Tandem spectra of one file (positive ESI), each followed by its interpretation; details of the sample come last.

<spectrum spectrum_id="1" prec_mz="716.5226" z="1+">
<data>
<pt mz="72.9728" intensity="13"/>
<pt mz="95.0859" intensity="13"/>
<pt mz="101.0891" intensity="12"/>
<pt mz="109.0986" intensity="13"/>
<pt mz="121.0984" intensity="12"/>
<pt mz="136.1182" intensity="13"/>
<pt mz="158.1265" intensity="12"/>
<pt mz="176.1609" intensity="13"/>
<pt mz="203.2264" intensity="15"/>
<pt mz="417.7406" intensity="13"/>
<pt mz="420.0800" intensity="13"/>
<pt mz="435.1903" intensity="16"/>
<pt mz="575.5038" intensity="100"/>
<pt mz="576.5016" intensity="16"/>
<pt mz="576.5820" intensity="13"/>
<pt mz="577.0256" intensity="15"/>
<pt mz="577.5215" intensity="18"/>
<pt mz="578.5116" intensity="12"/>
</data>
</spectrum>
Peaks explained: 577.5215 C37H69O4+, 576.5016 C36H66NO4+, 575.5038 C37H67O4+. [M+H]+ of PE 34:2, C39H74NO8P (rule-based lipid annotation). Elutes at 7.3 min.

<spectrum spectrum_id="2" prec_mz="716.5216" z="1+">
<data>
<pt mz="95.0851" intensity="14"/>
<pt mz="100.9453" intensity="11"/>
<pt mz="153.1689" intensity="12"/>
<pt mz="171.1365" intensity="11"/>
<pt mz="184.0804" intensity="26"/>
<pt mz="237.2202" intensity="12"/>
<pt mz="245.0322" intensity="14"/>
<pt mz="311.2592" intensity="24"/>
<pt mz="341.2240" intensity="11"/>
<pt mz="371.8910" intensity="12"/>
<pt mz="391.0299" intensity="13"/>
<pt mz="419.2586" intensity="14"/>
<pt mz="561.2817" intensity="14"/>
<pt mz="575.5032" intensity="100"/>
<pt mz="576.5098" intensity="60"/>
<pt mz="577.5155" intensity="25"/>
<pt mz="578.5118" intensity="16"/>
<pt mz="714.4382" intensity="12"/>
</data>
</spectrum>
Peaks explained: 576.5098 C33H71NO4P+, 575.5032 C37H67O4+. Fragments are those of a phosphatidylethanolamine. Mass fits PE 34:2, C39H74NO8P, as [M+H]+. Only the total of carbons and double bonds is known. Elutes at 7.5 min.

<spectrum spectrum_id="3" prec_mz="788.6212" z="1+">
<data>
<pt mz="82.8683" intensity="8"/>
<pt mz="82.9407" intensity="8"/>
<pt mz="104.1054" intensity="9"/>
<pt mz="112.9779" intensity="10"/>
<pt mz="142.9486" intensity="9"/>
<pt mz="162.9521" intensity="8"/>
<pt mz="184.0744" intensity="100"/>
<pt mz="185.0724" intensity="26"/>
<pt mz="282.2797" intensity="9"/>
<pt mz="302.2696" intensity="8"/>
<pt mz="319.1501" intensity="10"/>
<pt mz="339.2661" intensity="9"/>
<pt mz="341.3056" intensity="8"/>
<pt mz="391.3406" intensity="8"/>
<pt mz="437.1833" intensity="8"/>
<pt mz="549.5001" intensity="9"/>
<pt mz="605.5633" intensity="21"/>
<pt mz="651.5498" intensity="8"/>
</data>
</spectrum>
Assigned ions: 549.5001 C32H70O4P+, 282.2797 C18H36NO+. Fragments are those of a phosphatidylcholine. Mass fits PC 36:1, C44H86NO8P, as [M+H]+. Elutes at 8.0 min.

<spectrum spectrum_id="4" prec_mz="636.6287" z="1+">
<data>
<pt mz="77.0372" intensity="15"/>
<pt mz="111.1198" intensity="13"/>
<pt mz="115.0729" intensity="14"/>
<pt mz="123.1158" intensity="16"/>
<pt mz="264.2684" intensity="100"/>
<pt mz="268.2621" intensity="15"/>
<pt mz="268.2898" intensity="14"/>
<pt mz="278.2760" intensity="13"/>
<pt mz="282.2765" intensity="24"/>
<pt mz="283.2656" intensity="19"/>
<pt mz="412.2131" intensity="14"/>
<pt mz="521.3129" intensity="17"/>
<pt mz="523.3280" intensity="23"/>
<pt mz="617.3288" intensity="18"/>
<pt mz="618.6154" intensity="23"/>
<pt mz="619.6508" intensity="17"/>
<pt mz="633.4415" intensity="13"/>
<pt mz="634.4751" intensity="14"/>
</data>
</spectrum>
Peaks explained: 618.6154 C41H80NO2+, 264.2684 C18H34N+. Cer 18:1;O2/23:0, C41H81NO3, [M+H]+; ceramide by its class-specific fragments. Double-bond positions are not determined. Elutes at 10.9 min.

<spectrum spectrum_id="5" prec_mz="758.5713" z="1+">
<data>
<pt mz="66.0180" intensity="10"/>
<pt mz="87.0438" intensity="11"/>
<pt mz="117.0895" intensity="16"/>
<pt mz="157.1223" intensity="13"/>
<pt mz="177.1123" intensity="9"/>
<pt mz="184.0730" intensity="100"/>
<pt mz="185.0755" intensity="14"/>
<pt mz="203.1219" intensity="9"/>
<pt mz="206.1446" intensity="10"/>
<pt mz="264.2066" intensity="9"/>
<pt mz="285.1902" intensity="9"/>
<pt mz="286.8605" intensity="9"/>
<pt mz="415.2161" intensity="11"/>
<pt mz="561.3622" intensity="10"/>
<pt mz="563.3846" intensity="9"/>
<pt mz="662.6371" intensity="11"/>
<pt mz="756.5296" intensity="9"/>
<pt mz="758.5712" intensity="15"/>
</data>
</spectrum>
Lipid: PC 34:2 (C42H80NO8P, [M+H]+). Only the total of carbons and double bonds is known. Elutes at 11.0 min.

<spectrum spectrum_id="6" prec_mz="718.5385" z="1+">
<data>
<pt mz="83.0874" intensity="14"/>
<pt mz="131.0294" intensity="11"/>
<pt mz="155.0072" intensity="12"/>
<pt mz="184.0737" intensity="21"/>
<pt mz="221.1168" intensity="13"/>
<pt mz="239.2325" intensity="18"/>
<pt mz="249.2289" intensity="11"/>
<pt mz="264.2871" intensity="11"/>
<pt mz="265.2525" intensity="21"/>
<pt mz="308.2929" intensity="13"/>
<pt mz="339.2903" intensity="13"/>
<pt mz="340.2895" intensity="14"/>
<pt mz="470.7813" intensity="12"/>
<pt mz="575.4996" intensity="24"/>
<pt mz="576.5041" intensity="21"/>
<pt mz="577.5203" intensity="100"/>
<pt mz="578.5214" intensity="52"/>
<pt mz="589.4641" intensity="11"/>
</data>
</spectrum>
Main product ions: 577.5203 C37H69O4+, 265.2525 C18H33O+, 221.1168 C13H17O3+, 184.0737 C5H15NO4P+. Composition C39H77NO8P+; not identified further. Likely class: Glycerophospholipids. Elutes at 11.3 min.

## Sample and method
Source given for the study: Homo sapiens
MS platform: maXis
Preparation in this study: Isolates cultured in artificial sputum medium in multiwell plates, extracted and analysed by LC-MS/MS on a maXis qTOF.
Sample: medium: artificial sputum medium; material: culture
Study: CF Strains ASM Media
